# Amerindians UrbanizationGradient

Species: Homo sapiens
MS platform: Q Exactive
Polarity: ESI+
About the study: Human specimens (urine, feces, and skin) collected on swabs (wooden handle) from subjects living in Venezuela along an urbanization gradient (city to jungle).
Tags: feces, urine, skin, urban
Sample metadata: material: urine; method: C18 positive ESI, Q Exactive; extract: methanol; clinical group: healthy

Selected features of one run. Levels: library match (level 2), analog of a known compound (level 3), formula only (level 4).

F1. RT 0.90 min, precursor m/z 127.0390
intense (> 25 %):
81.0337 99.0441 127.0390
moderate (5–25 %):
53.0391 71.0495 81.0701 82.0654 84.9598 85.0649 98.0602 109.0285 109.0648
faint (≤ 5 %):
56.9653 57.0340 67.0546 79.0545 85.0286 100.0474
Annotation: Ion formula C6H7O3+; adduct and structure open. Confidence 1.00.
Annotated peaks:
- m/z 53.0391 C4H5+ (loss of C2H2O3)
- m/z 71.0495 C4H7O+ (loss of C2O2)
- m/z 81.0337 C5H5O+ (loss of CH2O2)
- m/z 99.0441 C5H7O2+ (loss of CO)
- m/z 109.0285 C6H5O2+ (loss of H2O)
- m/z 127.0390 C6H7O3+ precursor

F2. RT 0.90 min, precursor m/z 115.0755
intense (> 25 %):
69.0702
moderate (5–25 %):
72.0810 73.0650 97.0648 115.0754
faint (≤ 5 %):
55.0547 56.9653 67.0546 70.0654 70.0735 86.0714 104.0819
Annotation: Ion formula C6H11O2+; adduct and structure open. Likely class: Lactones. May be an in-source fragment. Confidence 1.00.
Annotated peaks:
- m/z 55.0547 C4H7+ (loss of C2H4O2)
- m/z 69.0702 C5H9+ (loss of CH2O2)
- m/z 73.0650 C4H9O+ (loss of C2H2O)
- m/z 97.0648 C6H9O+ (loss of H2O)
- m/z 115.0754 C6H11O2+ precursor

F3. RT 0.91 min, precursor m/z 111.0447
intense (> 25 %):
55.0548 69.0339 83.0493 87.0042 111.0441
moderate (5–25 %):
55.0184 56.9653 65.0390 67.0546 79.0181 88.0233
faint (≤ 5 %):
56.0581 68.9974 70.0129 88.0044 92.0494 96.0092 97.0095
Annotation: Ion formula C6H7O2+; adduct and structure open. Confidence 0.98.
Annotated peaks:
- m/z 55.0184 C3H3O+ (loss of C3H4O)
- m/z 55.0548 C4H7+ (loss of C2O2)
- m/z 65.0390 C5H5+ (loss of CH2O2)
- m/z 67.0546 C5H7+ (loss of CO2)
- m/z 69.0339 C4H5O+ (loss of C2H2O)
- m/z 79.0181 C5H3O+ (loss of CH4O)
- m/z 83.0493 C5H7O+ (loss of CO)
- m/z 111.0441 C6H7O2+ precursor

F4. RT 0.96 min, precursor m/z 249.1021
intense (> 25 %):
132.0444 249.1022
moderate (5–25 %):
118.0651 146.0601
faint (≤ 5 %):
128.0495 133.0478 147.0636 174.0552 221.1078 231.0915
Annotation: C16H13N2O+; most likely C16H12N2O as [M+H]+. No structure assigned. Likely class: Indoles and derivatives. Confidence 0.94.
Annotated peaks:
- m/z 118.0651 C8H8N+
- m/z 132.0444 C8H6NO+
- m/z 146.0601 C9H8NO+
- m/z 249.1022 C16H13N2O+ precursor
Ranked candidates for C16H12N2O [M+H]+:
- 2-(1H-indol-3-yl)-1,2-dihydroindol-3-one, O=C1c2ccccc2NC1c1c[nH]c2ccccc12: 0.33
- 3-(1H-indol-3-yl)-1,3-dihydroindol-2-one, OC1=Nc2ccccc2C1c1c[nH]c2ccccc12 (in silico): 0.04
- 2-(1H-indol-3-ylmethylideneamino)benzaldehyde, O=Cc1ccccc1N=Cc1c[nH]c2ccccc12: 0.04
- other: 0.59

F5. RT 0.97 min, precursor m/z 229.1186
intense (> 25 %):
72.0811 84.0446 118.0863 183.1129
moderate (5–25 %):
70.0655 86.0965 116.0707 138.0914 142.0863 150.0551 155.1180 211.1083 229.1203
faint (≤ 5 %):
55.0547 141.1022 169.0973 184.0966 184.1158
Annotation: Ion formula C10H17N2O4+; adduct and structure open. Likely class: Carboxylic acids and derivatives. Confidence 1.00.
Annotated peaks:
- m/z 70.0655 C4H8N+
- m/z 72.0811 C4H10N+
- m/z 84.0446 C4H6NO+
- m/z 86.0965 C5H12N+
- m/z 116.0707 C5H10NO2+
- m/z 118.0863 C5H12NO2+
- m/z 138.0914 C8H12NO+ (loss of C2H5NO3)
- m/z 141.1022 C7H13N2O+ (loss of C3H4O3)
- m/z 142.0863 C7H12NO2+ (loss of C3H5NO2)
- m/z 150.0551 C8H8NO2+ (loss of C2H9NO2)
- m/z 155.1180 C8H15N2O+ (loss of C2H2O3)
- m/z 183.1129 C9H15N2O2+ (loss of CH2O2)
- m/z 211.1083 C10H15N2O3+ (loss of H2O)
- m/z 229.1203 C10H17N2O4+ precursor
Ranked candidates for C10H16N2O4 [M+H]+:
- Pyroglutamylvaline, CC(C)C(NC(=O)C1CCC(=O)N1)C(=O)O: 0.29
- 3-(3,6-dioxo-5-propan-2-ylpiperazin-2-yl)propanoic acid, CC(C)C1NC(=O)C(CCC(=O)O)NC1=O: 0.07
- other: 0.64

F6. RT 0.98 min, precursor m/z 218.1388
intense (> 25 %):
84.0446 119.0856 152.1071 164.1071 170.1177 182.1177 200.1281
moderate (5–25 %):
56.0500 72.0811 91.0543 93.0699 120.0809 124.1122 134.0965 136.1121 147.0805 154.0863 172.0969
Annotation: Ion formula C10H20NO4+; adduct and structure open. Confidence 1.00.
Annotated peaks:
- m/z 56.0500 C3H6N+
- m/z 72.0811 C4H10N+
- m/z 84.0446 C4H6NO+
- m/z 91.0543 C7H7+
- m/z 93.0699 C7H9+
- m/z 119.0856 C9H11+ (loss of CH9NO4)
- m/z 120.0809 C8H10N+ (loss of C2H10O4)
- m/z 124.1122 C8H14N+ (loss of C2H6O4)
- m/z 134.0965 C9H12N+ (loss of CH8O4)
- m/z 136.1121 C9H14N+ (loss of CH6O4)
- m/z 147.0805 C10H11O+ (loss of H9NO3)
- m/z 152.1071 C9H14NO+ (loss of CH6O3)
- m/z 154.0863 C8H12NO2+ (loss of C2H8O2)
- m/z 164.1071 C10H14NO+ (loss of 3 H2O)
- m/z 170.1177 C9H16NO2+ (loss of CH4O2)
- m/z 172.0969 C8H14NO3+ (loss of C2H6O)
- m/z 182.1177 C10H16NO2+ (loss of 2 H2O)
- m/z 200.1281 C10H18NO3+ (loss of H2O)

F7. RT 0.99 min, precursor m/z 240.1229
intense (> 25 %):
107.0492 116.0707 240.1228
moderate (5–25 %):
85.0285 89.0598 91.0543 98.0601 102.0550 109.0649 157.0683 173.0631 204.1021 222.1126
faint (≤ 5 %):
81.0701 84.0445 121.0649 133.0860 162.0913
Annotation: Ion formula C12H18NO4+; adduct and structure open. Confidence 0.96.
Annotated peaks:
- m/z 85.0285 C4H5O2+
- m/z 89.0598 C4H9O2+
- m/z 91.0543 C7H7+
- m/z 98.0601 C5H8NO+
- m/z 102.0550 C4H8NO2+
- m/z 107.0492 C7H7O+
- m/z 109.0649 C7H9O+
- m/z 116.0707 C5H10NO2+
- m/z 121.0649 C8H9O+
- m/z 133.0860 C6H13O3+
- m/z 162.0913 C10H12NO+ (loss of C2H6O3)
- m/z 204.1021 C12H14NO2+ (loss of 2 H2O)
- m/z 222.1126 C12H16NO3+ (loss of H2O)
- m/z 240.1228 C12H18NO4+ precursor

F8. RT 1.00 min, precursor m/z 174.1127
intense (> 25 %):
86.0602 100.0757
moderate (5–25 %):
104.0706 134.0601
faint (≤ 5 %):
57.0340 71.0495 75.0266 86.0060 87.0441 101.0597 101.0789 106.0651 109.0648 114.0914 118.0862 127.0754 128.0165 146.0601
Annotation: C8H16NO3+; most likely C8H15NO3 as [M+H]+. No structure assigned. Confidence 0.94.
Annotated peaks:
- m/z 71.0495 C4H7O+
- m/z 86.0602 C4H8NO+ (loss of C4H8O2)
- m/z 100.0757 C5H10NO+ (loss of C3H6O2)
- m/z 104.0706 C4H10NO2+ (loss of C4H6O)

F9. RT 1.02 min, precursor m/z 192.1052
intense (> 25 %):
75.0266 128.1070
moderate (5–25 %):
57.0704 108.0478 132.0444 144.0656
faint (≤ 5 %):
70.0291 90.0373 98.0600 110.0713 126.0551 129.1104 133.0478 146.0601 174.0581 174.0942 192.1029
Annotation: C8H18NO2S+; most likely C8H17NO2S as [M+H]+. No structure assigned. Confidence 0.71.
Annotated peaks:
- m/z 57.0704 C4H9+
- m/z 75.0266 C3H7S+
- m/z 108.0478 C3H10NOS+ (loss of C5H8O)
- m/z 128.1070 C7H14NO+ (loss of CH4OS)

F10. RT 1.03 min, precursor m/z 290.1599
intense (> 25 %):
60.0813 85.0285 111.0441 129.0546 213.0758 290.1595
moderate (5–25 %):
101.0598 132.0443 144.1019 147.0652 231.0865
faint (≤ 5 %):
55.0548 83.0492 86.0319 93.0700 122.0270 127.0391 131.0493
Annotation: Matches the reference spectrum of CAR 6:1;O2: C13H23NO6, ion [M+H]+. Compound class: acylcarnitine.
Annotated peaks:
- m/z 55.0548 C4H7+
- m/z 60.0813 C3H10N+
- m/z 83.0492 C5H7O+
- m/z 85.0285 C4H5O2+
- m/z 101.0598 C5H9O2+
- m/z 111.0441 C6H7O2+
- m/z 129.0546 C6H9O3+
- m/z 144.1019 C7H14NO2+
- m/z 213.0758 C10H13O5+ (loss of C3H11NO)
- m/z 231.0865 C10H15O6+ (loss of C3H9N)
- m/z 290.1595 C13H24NO6+ precursor

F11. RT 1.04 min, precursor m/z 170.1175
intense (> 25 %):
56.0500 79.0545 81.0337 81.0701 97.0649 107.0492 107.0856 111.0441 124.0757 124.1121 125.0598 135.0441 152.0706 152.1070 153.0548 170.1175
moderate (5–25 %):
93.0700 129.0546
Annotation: Ion formula C9H16NO2+; adduct and structure open. Confidence 0.99.
Annotated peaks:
- m/z 56.0500 C3H6N+
- m/z 79.0545 C6H7+ (loss of C3H9NO2)
- m/z 81.0337 C5H5O+ (loss of C4H11NO)
- m/z 81.0701 C6H9+ (loss of C3H7NO2)
- m/z 93.0700 C7H9+ (loss of C2H7NO2)
- m/z 97.0649 C6H9O+ (loss of C3H7NO)
- m/z 107.0492 C7H7O+ (loss of C2H9NO)
- m/z 107.0856 C8H11+ (loss of CH5NO2)
- m/z 111.0441 C6H7O2+ (loss of C3H9N)
- m/z 124.0757 C7H10NO+ (loss of C2H6O)
- m/z 124.1121 C8H14N+ (loss of CH2O2)
- m/z 125.0598 C7H9O2+ (loss of C2H7N)
- m/z 152.1070 C9H14NO+ (loss of H2O)
- m/z 170.1175 C9H16NO2+ precursor

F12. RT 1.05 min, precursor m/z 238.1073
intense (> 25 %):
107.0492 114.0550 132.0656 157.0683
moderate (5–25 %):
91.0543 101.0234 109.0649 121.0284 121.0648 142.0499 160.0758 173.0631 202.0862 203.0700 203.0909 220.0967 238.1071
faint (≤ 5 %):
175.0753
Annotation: Ion formula C12H16NO4+; adduct and structure open. Confidence 1.00.
Annotated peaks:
- m/z 91.0543 C7H7+
- m/z 101.0234 C4H5O3+
- m/z 107.0492 C7H7O+
- m/z 109.0649 C7H9O+
- m/z 114.0550 C5H8NO2+
- m/z 121.0284 C7H5O2+
- m/z 121.0648 C8H9O+
- m/z 132.0656 C5H10NO3+
- m/z 142.0499 C6H8NO3+ (loss of C6H8O)
- m/z 160.0758 C10H10NO+ (loss of C2H6O3)
- m/z 175.0753 C11H11O2+ (loss of CH5NO2)
- m/z 202.0862 C12H12NO2+ (loss of 2 H2O)
- m/z 203.0700 C12H11O3+ (loss of H2O + NH3)
- m/z 220.0967 C12H14NO3+ (loss of H2O)
- m/z 238.1071 C12H16NO4+ precursor

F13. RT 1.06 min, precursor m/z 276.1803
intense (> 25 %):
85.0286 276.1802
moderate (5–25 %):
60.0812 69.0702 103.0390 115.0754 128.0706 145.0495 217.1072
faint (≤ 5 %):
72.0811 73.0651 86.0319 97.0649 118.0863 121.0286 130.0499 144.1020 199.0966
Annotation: CAR 6:0;O, C13H25NO5, [M+H]+; acylcarnitine by its class-specific fragments. The places of the oxygens and of any double bond are not determined.
Annotated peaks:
- m/z 60.0812 C3H10N+
- m/z 69.0702 C5H9+
- m/z 72.0811 C4H10N+
- m/z 85.0286 C4H5O2+
- m/z 97.0649 C6H9O+
- m/z 103.0390 C4H7O3+
- m/z 115.0754 C6H11O2+
- m/z 128.0706 C6H10NO2+
- m/z 145.0495 C6H9O4+
- m/z 217.1072 C10H17O5+ (loss of C3H9N)
- m/z 276.1802 C13H26NO5+ precursor

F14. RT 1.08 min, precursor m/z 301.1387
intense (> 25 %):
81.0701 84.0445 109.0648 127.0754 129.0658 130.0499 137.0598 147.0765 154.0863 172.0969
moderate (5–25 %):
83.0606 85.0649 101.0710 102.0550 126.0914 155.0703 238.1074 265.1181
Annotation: C13H21N2O6+; most likely C13H20N2O6 as [M+H]+. No structure assigned. Likely class: Carboxylic acids and derivatives. Confidence 0.94.
Annotated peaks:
- m/z 81.0701 C6H9+
- m/z 83.0606 C4H7N2+
- m/z 84.0445 C4H6NO+
- m/z 85.0649 C5H9O+
- m/z 101.0710 C4H9N2O+
- m/z 102.0550 C4H8NO2+
- m/z 109.0648 C7H9O+
- m/z 126.0914 C7H12NO+
- m/z 127.0754 C7H11O2+
- m/z 129.0658 C5H9N2O2+
- m/z 130.0499 C5H8NO3+
- m/z 137.0598 C8H9O2+
- m/z 147.0765 C5H11N2O3+
- m/z 154.0863 C8H12NO2+
- m/z 155.0703 C8H11O3+
- m/z 172.0969 C8H14NO3+
- m/z 238.1074 C12H16NO4+ (loss of CH5NO2)
- m/z 265.1181 C13H17N2O4+ (loss of 2 H2O)

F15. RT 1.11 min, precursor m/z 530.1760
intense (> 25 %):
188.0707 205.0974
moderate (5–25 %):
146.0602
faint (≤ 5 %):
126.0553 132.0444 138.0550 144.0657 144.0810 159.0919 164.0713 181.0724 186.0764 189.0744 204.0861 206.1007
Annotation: Unknown.

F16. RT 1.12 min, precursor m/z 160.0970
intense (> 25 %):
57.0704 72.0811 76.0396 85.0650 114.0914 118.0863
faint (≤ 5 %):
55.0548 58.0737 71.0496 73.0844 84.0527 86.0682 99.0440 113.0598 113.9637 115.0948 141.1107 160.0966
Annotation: C7H14NO3+; most likely C7H13NO3 as [M+H]+. No structure assigned. Likely class: Carboxylic acids and derivatives. Confidence 0.99.
Annotated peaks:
- m/z 57.0704 C4H9+
- m/z 72.0811 C4H10N+ (loss of C3H4O3)
- m/z 76.0396 C2H6NO2+ (loss of C5H8O)
- m/z 85.0650 C5H9O+ (loss of C2H5NO2)
- m/z 114.0914 C6H12NO+ (loss of CH2O2)
- m/z 118.0863 C5H12NO2+ (loss of C2H2O)
- m/z 160.0966 C7H14NO3+ precursor
Ranked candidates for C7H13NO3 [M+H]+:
- Gly-C5:0, CCCCC(=O)NCC(=O)O: 0.18
- Isovalerylglycine, CC(C)CC(=O)NCC(=O)O: 0.08
- other: 0.74

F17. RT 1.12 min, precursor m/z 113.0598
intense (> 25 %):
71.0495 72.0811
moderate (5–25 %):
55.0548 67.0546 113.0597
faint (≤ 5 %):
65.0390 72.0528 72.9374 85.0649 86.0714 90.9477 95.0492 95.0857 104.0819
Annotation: Ion formula C6H9O2+; adduct and structure open. May be an in-source fragment. Confidence 1.00.
Annotated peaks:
- m/z 55.0548 C4H7+ (loss of C2H2O2)
- m/z 67.0546 C5H7+ (loss of CH2O2)
- m/z 71.0495 C4H7O+ (loss of C2H2O)
- m/z 113.0597 C6H9O2+ precursor

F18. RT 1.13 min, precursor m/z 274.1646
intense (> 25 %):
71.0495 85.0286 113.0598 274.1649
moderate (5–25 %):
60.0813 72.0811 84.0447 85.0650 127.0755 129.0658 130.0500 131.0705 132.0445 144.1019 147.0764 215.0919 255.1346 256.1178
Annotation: Level 3: CAR 6:1;O | C13H23NO5 | [M+H]+. The places of the oxygens and of any double bond are not determined.
Annotated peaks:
- m/z 60.0813 C3H10N+
- m/z 71.0495 C4H7O+
- m/z 72.0811 C4H10N+
- m/z 84.0447 C4H6NO+
- m/z 85.0286 C4H5O2+
- m/z 85.0650 C5H9O+
- m/z 113.0598 C6H9O2+
- m/z 127.0755 C7H11O2+
- m/z 130.0500 C5H8NO3+
- m/z 131.0705 C6H11O3+
- m/z 132.0445 C8H6NO+
- m/z 144.1019 C7H14NO2+
- m/z 215.0919 C10H15O5+ (loss of C3H9N)
- m/z 274.1649 C13H24NO5+ precursor

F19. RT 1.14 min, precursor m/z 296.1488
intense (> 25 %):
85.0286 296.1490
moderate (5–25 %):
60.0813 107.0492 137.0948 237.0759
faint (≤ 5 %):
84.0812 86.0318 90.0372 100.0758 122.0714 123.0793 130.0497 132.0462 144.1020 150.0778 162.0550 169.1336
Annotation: Ion formula C15H22NO5+; adduct and structure open. Likely class: Fatty Acyls. Confidence 1.00.
Annotated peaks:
- m/z 60.0813 C3H10N+
- m/z 85.0286 C4H5O2+
- m/z 100.0758 C5H10NO+
- m/z 107.0492 C7H7O+
- m/z 237.0759 C12H13O5+ (loss of C3H9N)
- m/z 296.1490 C15H22NO5+ precursor
Ranked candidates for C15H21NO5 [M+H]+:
- 4-hydroxyphenylacetoylcarnitine, C[N+](C)(C)CC(CC(=O)[O-])OC(=O)Cc1ccc(O)cc1: 0.28
- C[N+](C)(C)CC(CC(=O)[O-])OC(=O)Cc1cccc(O)c1 (in silico): 0.03
- other: 0.69

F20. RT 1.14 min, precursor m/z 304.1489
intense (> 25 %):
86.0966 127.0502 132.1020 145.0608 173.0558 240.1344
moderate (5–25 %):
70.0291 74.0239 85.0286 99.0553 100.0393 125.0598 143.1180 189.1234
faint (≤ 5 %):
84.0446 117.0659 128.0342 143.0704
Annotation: C12H22N3O6+; most likely C12H21N3O6 as [M+H]+. No structure assigned. Likely class: Polypeptides. Confidence 0.99.
Annotated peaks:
- m/z 70.0291 C3H4NO+
- m/z 74.0239 C2H4NO2+
- m/z 84.0446 C4H6NO+
- m/z 85.0286 C4H5O2+
- m/z 86.0966 C5H12N+
- m/z 99.0553 C4H7N2O+
- m/z 100.0393 C4H6NO2+
- m/z 117.0659 C4H9N2O2+
- m/z 125.0598 C7H9O2+
- m/z 127.0502 C5H7N2O2+
- m/z 128.0342 C5H6NO3+
- m/z 132.1020 C6H14NO2+
- m/z 143.0704 C7H11O3+
- m/z 143.1180 C7H15N2O+
- m/z 145.0608 C5H9N2O3+
- m/z 173.0558 C6H9N2O4+
- m/z 189.1234 C8H17N2O3+
- m/z 240.1344 C11H18N3O3+ (loss of CH2O2 + H2O)
Ranked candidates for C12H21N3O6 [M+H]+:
- Asp-Gly-Leu, CC(C)CC(NC(=O)CNC(=O)C(N)CC(=O)O)C(=O)O: 0.16
- Asp-Gly-Ile, CCC(C)C(NC(=O)CNC(=O)C(N)CC(=O)O)C(=O)O: 0.09
- other: 0.75

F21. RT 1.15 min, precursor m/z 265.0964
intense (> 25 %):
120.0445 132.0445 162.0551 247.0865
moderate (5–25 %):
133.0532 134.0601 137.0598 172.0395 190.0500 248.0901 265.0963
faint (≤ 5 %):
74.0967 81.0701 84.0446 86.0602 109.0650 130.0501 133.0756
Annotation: C16H13N2O2+; most likely C16H12N2O2 as [M+H]+. No structure assigned. Confidence 0.98.
Annotated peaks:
- m/z 120.0445 C7H6NO+
- m/z 132.0445 C8H6NO+
- m/z 134.0601 C8H8NO+
- m/z 137.0598 C8H9O2+
- m/z 162.0551 C9H8NO2+
- m/z 172.0395 C10H6NO2+ (loss of C6H7N)
- m/z 247.0865 C16H11N2O+ (loss of H2O)
- m/z 265.0963 C16H13N2O2+ precursor
Ranked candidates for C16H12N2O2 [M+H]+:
- 2-(3-oxo-1,2-dihydroindol-2-yl)-1,2-dihydroindol-3-one, O=C1c2ccccc2NC1C1Nc2ccccc2C1=O: 0.11
- 1-(3-oxo-1,2-dihydroindol-2-yl)-2H-indol-3-one, O=C1CN(C2Nc3ccccc3C2=O)c2ccccc21: 0.03
- other: 0.86

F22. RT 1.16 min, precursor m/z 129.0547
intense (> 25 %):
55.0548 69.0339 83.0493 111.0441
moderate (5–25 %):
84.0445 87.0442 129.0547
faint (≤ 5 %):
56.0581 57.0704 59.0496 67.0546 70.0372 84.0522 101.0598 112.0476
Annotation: Ion formula C6H9O3+; adduct and structure open. May be an in-source fragment. Confidence 1.00.
Annotated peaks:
- m/z 55.0548 C4H7+ (loss of C2H2O3)
- m/z 69.0339 C4H5O+ (loss of C2H4O2)
- m/z 83.0493 C5H7O+ (loss of CH2O2)
- m/z 87.0442 C4H7O2+ (loss of C2H2O)
- m/z 111.0441 C6H7O2+ (loss of H2O)
- m/z 129.0547 C6H9O3+ precursor

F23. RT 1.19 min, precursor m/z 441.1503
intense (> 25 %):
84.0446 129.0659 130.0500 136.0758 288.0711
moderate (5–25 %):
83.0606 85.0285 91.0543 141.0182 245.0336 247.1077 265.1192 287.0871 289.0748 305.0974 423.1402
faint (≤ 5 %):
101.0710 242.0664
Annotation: C19H25N2O10+; most likely C19H24N2O10 as [M+H]+. No structure assigned. Likely class: Carboxylic acids and derivatives. Confidence 0.98.
Annotated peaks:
- m/z 83.0606 C4H7N2+
- m/z 84.0446 C4H6NO+
- m/z 85.0285 C4H5O2+
- m/z 91.0543 C7H7+
- m/z 129.0659 C5H9N2O2+
- m/z 130.0500 C5H8NO3+
- m/z 136.0758 C8H10NO+
- m/z 141.0182 C6H5O4+
- m/z 247.1077 C13H15N2O3+
- m/z 265.1192 C13H17N2O4+
- m/z 287.0871 C11H15N2O7+
- m/z 288.0711 C11H14NO8+
- m/z 305.0974 C11H17N2O8+
- m/z 423.1402 C19H23N2O9+ (loss of H2O)
Ranked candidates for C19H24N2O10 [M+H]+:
- NC(=O)CCC(NC(=O)Cc1ccccc1)C(=O)OC1OC(C(=O)O)C(O)C(O)C1O (in silico): 0.13
- other: 0.87

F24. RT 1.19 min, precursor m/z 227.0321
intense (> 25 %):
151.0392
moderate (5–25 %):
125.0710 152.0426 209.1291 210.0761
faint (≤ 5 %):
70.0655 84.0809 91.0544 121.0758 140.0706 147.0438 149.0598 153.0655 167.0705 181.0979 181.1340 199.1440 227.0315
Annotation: No annotation.

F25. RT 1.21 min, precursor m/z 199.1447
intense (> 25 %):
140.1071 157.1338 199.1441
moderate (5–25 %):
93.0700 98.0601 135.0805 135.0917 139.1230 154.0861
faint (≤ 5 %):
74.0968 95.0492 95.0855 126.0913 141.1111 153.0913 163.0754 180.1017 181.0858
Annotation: Ion formula C10H19N2O2+; adduct and structure open. Confidence 0.99.
Annotated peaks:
- m/z 74.0968 C4H12N+
- m/z 93.0700 C7H9+
- m/z 98.0601 C5H8NO+
- m/z 126.0913 C7H12NO+ (loss of C3H7NO)
- m/z 135.0805 C9H11O+ (loss of CH8N2O)
- m/z 135.0917 C8H11N2+ (loss of C2H8O2)
- m/z 139.1230 C8H15N2+ (loss of C2H4O2)
- m/z 140.1071 C8H14NO+ (loss of C2H5NO)
- m/z 153.0913 C9H13O2+ (loss of CH6N2)
- m/z 154.0861 C8H12NO2+ (loss of C2H7N)
- m/z 157.1338 C8H17N2O+ (loss of C2H2O)
- m/z 199.1441 C10H19N2O2+ precursor

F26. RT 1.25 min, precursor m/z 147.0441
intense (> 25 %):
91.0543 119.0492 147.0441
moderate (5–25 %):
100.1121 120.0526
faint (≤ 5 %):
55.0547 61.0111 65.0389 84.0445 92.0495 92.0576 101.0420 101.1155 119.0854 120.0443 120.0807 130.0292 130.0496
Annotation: Ion formula C9H7O2+; adduct and structure open. Confidence 1.00.
Annotated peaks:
- m/z 91.0543 C7H7+ (loss of C2O2)
- m/z 119.0492 C8H7O+ (loss of CO)
- m/z 147.0441 C9H7O2+ precursor

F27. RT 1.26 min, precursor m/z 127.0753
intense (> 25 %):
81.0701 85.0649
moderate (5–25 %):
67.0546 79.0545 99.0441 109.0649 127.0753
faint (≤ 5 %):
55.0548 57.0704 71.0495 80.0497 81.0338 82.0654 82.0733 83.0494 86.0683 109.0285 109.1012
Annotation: Ion formula C7H11O2+; adduct and structure open. Confidence 1.00.
Annotated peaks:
- m/z 67.0546 C5H7+ (loss of C2H4O2)
- m/z 79.0545 C6H7+ (loss of CH4O2)
- m/z 81.0338 C5H5O+ (loss of C2H6O)
- m/z 81.0701 C6H9+ (loss of CH2O2)
- m/z 85.0649 C5H9O+ (loss of C2H2O)
- m/z 99.0441 C5H7O2+ (loss of C2H4)
- m/z 109.0649 C7H9O+ (loss of H2O)
- m/z 127.0753 C7H11O2+ precursor

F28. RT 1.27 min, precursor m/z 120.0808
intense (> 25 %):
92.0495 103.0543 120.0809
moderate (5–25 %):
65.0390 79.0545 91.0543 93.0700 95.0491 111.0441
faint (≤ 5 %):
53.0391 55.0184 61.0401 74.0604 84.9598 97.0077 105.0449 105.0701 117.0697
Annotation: Ion formula C8H10N+; adduct and structure open. Confidence 1.00.
Annotated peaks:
- m/z 65.0390 C5H5+ (loss of C3H5N)
- m/z 79.0545 C6H7+ (loss of C2H3N)
- m/z 91.0543 C7H7+ (loss of CH3N)
- m/z 92.0495 C6H6N+ (loss of C2H4)
- m/z 93.0700 C7H9+ (loss of HCN)
- m/z 103.0543 C8H7+ (loss of NH3)
- m/z 120.0809 C8H10N+ precursor

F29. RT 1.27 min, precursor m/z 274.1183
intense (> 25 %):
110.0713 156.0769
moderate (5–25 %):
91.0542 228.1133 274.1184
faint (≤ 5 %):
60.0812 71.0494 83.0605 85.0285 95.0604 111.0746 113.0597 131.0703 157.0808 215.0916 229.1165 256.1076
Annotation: C14H15N3O3, [M+H]+, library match (level 2). SMILES O=C(Cc1ccccc1)NC(Cc1cnc[nH]1)C(=O)O.
Annotated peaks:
- m/z 83.0605 C4H7N2+ (*Cc1cnc[nH]1)
- m/z 91.0542 C7H7+ benzyl/tropylium
- m/z 95.0604 C5H7N2+
- m/z 110.0713 C5H8N3+ histidine immonium
- m/z 156.0769 C6H10N3O2+ (*NC(Cc1cnc[nH]1)C(=O)O)
- m/z 228.1133 C13H14N3O+ (loss of CH2O2)
- m/z 256.1076 C14H14N3O2+ (loss of H2O)
- m/z 274.1184 C14H16N3O3+ precursor
